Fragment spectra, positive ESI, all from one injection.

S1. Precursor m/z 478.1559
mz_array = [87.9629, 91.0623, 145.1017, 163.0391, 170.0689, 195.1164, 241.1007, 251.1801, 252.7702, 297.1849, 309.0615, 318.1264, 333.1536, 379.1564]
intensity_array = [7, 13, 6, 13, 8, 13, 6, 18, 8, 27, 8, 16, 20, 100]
Unassigned. RT = 6.4 min

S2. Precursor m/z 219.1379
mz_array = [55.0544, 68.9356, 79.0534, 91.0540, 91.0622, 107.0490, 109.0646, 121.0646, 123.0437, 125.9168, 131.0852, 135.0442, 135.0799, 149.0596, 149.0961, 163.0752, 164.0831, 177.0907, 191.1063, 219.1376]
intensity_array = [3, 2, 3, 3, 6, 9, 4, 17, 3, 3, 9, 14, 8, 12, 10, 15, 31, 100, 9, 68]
Ion formula C14H19O2+; adduct and structure open. RT = 6.8 min.
Fragment ions: 107.0490 C7H7O+ | 109.0646 C7H9O+ | 121.0646 C8H9O+ (C6H10O lost) | 131.0852 C10H11+ (C4H8O2 lost) | 135.0442 C8H7O2+ (C6H12 lost) | 135.0799 C9H11O+ (C5H8O lost) | 149.0596 C9H9O2+ (C5H10 lost) | 149.0961 C10H13O+ (C4H6O lost) | 163.0752 C10H11O2+ (C4H8 lost) | 164.0831 C10H12O2+• | 177.0907 C11H13O2+ (C3H6 lost) | 191.1063 C12H15O2+ (C2H4 lost) | 219.1376 precursor
Candidates for C14H18O2 [M+H]+, with the chance of each: 2,2,7,7-tetramethyl-3,6-dihydrofuro[3,2-g][1]benzofuran, CC1(C)Cc2ccc3c(c2O1)OC(C)(C)C3: 0.12 | 3,8-dimethyl-2,3,4,7,8,9-hexahydropyrano[2,3-g]chromene, CC1COc2cc3c(cc2C1)OCC(C)C3: 0.05 | 2,2-dimethyl-7-(2-methylprop-2-enoxy)-3H-1-benzofuran, C=C(C)COc1cccc2c1OC(C)(C)C2: 0.04 | other: 0.79

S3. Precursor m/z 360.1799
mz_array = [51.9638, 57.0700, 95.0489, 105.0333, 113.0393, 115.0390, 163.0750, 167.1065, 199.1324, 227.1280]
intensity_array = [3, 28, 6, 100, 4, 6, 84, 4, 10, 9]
Ion formula probably C20H26NO5+. Class: Benzene and substituted derivatives. RT = 7.7 min.
Fragment ions: 57.0700 C4H9+ | 95.0489 C6H7O+ | 105.0333 C7H5O+ | 115.0390 C5H7O3+ | 163.0750 C10H11O2+ | 199.1324 C11H19O3+ | 227.1280 C12H19O4+

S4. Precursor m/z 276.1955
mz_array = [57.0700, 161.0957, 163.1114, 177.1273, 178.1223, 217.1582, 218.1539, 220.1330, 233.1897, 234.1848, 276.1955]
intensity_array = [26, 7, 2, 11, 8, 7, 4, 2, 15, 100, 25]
Ion formula C17H26NO2+; adduct and structure open. RT = 6.7 min.
Fragment ions: 57.0700 C4H9+ | 161.0957 C11H13O+ | 177.1273 C12H17O+ (C5H9NO lost) | 178.1223 C11H16NO+ (C6H10O lost) | 217.1582 C15H21O+ (C2H5NO lost) | 233.1897 C16H25O+ (HNCO lost) | 234.1848 C15H24NO+ (C2H2O lost) | 276.1955 precursor

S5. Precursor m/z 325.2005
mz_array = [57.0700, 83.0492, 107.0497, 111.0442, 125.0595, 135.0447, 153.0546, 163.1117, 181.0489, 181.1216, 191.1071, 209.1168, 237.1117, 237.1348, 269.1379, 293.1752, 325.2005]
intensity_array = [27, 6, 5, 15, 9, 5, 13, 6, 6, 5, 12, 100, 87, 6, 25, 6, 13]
Ion formula probably C18H29O5+. RT = 7.4 min.
Fragment ions: 57.0700 C4H9+ | 83.0492 C5H7O+ | 107.0497 C7H7O+ | 111.0442 C6H7O2+ | 125.0595 C7H9O2+ | 135.0447 C8H7O2+ | 153.0546 C8H9O3+ | 163.1117 C11H15O+ | 181.0489 C9H9O4+ | 181.1216 C11H17O2+ | 191.1071 C12H15O2+ | 209.1168 C12H17O3+ | 237.1117 C13H17O4+ (C5H12O lost) | 269.1379 C14H21O5+ (C4H8 lost) | 293.1752 C17H25O4+ (CH4O lost) | 325.2005 precursor

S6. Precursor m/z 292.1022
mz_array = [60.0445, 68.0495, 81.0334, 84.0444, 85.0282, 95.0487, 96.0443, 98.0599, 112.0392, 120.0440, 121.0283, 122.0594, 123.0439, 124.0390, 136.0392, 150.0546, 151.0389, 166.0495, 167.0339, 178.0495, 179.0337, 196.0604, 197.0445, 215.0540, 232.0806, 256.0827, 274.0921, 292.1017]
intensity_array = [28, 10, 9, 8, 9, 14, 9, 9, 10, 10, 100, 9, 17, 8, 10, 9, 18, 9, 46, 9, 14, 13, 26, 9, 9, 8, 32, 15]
Ion formula C11H18NO8+; adduct and structure open. Class: Organooxygen compounds. RT = 5.2 min.
Fragment ions: 60.0445 C2H6NO+ | 68.0495 C4H6N+ | 81.0334 C5H5O+ | 84.0444 C4H6NO+ | 85.0282 C4H5O2+ | 95.0487 C6H7O+ | 96.0443 C5H6NO+ | 98.0599 C5H8NO+ | 112.0392 C5H6NO2+ | 120.0440 C7H6NO+ | 121.0283 C7H5O2+ | 122.0594 C7H8NO+ | 123.0439 C7H7O2+ | 124.0390 C6H6NO2+ | 136.0392 C7H6NO2+ | 150.0546 C8H8NO2+ | 151.0389 C8H7O3+ | 166.0495 C8H8NO3+ | 167.0339 C8H7O4+ | 178.0495 C9H8NO3+ | 179.0337 C9H7O4+ | 196.0604 C9H10NO4+ (C2H8O4 lost) | 197.0445 C9H9O5+ (C2H9NO3 lost) | 215.0540 C9H11O6+ (C2H7NO2 lost) | 232.0806 C9H14NO6+ (C2H4O2 lost) | 274.0921 C11H16NO7+ (H2O lost) | 292.1017 precursor

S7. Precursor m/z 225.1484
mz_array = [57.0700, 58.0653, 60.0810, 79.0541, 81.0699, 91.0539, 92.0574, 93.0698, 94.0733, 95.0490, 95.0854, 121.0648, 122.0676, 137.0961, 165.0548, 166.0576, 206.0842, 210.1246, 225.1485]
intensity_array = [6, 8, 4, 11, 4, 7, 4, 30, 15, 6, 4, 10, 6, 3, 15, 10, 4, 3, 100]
Ion formula C13H21O3+; adduct and structure open. RT = 6.7 min.
Fragment ions: 57.0700 C4H9+ | 79.0541 C6H7+ | 81.0699 C6H9+ | 91.0539 C7H7+ | 93.0698 C7H9+ | 95.0490 C6H7O+ | 95.0854 C7H11+ | 121.0648 C8H9O+ | 137.0961 C9H13O+ (C4H8O2 lost) | 210.1246 C12H18O3+• | 225.1485 precursor

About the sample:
MS platform: Q Exactive
Run type: blank
Project: BAAT knockout mouse metabolome
Repository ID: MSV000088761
